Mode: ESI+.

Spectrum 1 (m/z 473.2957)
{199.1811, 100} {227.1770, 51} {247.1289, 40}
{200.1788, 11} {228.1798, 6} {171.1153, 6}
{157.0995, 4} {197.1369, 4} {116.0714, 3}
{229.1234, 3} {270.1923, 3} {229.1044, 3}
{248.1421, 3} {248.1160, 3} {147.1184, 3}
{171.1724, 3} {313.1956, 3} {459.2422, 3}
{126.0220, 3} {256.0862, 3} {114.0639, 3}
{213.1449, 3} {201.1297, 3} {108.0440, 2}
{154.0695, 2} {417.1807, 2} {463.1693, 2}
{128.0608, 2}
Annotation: C22H41N4O7+; most likely C22H40N4O7 as [M+H]+. No structure assigned. RT = 188 s.
Peaks: m/z 199.1811 C11H23N2O+; m/z 247.1289 C10H19N2O5+

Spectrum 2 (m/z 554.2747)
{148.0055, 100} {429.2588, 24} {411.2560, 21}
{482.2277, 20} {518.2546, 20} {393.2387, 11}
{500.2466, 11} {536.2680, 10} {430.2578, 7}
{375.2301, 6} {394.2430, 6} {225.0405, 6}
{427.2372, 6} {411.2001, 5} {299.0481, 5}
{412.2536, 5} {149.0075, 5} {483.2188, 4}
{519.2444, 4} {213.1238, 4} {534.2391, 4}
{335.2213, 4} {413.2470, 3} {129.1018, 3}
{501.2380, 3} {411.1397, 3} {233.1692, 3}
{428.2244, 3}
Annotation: C26H45NNaO8S+; most likely C26H45NO8S as [M+Na]+. No structure assigned. Likely class: Steroids and steroid derivatives. RT = 213 s.
Ranked candidates for C26H45NO8S [M+Na]+: CC(CCC(=O)NCCS(=O)(=O)O)C1CCC2C3C(O)C(O)C4CC(O)CCC4(C)C3CC(O)C12C (in silico) (0.08); CC(CCC(=O)NCCS(=O)(=O)O)C1CCC2C3C(O)CC4C(O)C(O)CCC4(C)C3CC(O)C12C (0.04); other (0.88)
Peaks: m/z 148.0055 C4H6NO3S+; m/z 394.2430 C18H36NO8+; m/z 411.2560 C23H39O4S+; m/z 427.2372 C19H39O8S+; m/z 429.2588 C24H38NaO5+

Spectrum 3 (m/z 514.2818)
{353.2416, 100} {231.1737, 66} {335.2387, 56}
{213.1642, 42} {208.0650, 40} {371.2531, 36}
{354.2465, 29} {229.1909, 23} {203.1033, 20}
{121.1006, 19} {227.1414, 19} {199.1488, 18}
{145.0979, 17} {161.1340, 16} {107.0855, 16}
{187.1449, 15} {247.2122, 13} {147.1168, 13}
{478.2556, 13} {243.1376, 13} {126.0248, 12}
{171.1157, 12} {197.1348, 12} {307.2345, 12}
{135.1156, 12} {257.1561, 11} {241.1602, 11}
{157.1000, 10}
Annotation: Ion formula C26H44NO7S+; adduct and structure open. Likely class: Steroids and steroid derivatives. RT = 222 s.
Peaks: m/z 107.0855 C8H11+; m/z 121.1006 C9H13+; m/z 135.1156 C10H15+; m/z 147.1168 C11H15+; m/z 157.1000 C12H13+; m/z 171.1157 C13H15+; m/z 197.1348 C12H21S+; m/z 199.1488 C15H19+; m/z 213.1642 C16H21+; m/z 231.1737 C16H23O+; m/z 243.1376 C16H19O2+; m/z 257.1561 C14H25O2S+; m/z 335.2387 C21H35OS+

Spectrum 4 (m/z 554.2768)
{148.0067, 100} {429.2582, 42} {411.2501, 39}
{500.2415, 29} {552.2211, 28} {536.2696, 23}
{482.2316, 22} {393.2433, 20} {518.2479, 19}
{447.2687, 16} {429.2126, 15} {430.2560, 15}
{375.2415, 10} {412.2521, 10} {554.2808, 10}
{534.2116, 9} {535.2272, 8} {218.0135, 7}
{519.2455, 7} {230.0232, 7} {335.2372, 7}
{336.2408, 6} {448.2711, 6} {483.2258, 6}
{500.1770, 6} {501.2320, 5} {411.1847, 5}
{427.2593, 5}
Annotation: C26H45NNaO8S+; most likely C26H45NO8S as [M+Na]+. No structure assigned. Likely class: Steroids and steroid derivatives. RT = 240 s.
Peaks: m/z 148.0067 C4H6NO3S+; m/z 411.1847 C21H31O6S+; m/z 430.2560 C23H37NNaO5+; m/z 554.2808 precursor

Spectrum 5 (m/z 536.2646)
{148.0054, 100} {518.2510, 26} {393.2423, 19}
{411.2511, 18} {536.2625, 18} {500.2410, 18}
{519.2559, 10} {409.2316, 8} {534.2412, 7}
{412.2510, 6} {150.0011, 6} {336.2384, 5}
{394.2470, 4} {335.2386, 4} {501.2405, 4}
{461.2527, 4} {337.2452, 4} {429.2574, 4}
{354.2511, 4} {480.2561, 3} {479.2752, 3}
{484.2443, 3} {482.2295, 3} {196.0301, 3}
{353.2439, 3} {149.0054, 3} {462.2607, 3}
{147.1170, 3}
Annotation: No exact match. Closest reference: taurohyocholic acid, CC(CCC(=O)NCCS(=O)(=O)O)C1CCC2C3C(O)C(O)C4CC(O)CCC4(C)C3CCC12C ([M+Na]+ 538.2809), shifted by -2.0157 (-H2). That gives C26H43NO7S ([M+Na]+). Treat the relationship as a lead only. Possibly an in-source product of scan 4. RT = 242 s.
Peaks: m/z 147.1170 C11H15+; m/z 148.0054 C4H6NO3S+; m/z 336.2384 C16H34NO6+; m/z 353.2439 C22H34NaO2+; m/z 393.2423 C21H38NaO3S+; m/z 411.2511 C24H36NaO4+; m/z 412.2510 C22H38NO4S+; m/z 536.2625 precursor

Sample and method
Source given for the study: animalia
MS platform: maXis
Preparation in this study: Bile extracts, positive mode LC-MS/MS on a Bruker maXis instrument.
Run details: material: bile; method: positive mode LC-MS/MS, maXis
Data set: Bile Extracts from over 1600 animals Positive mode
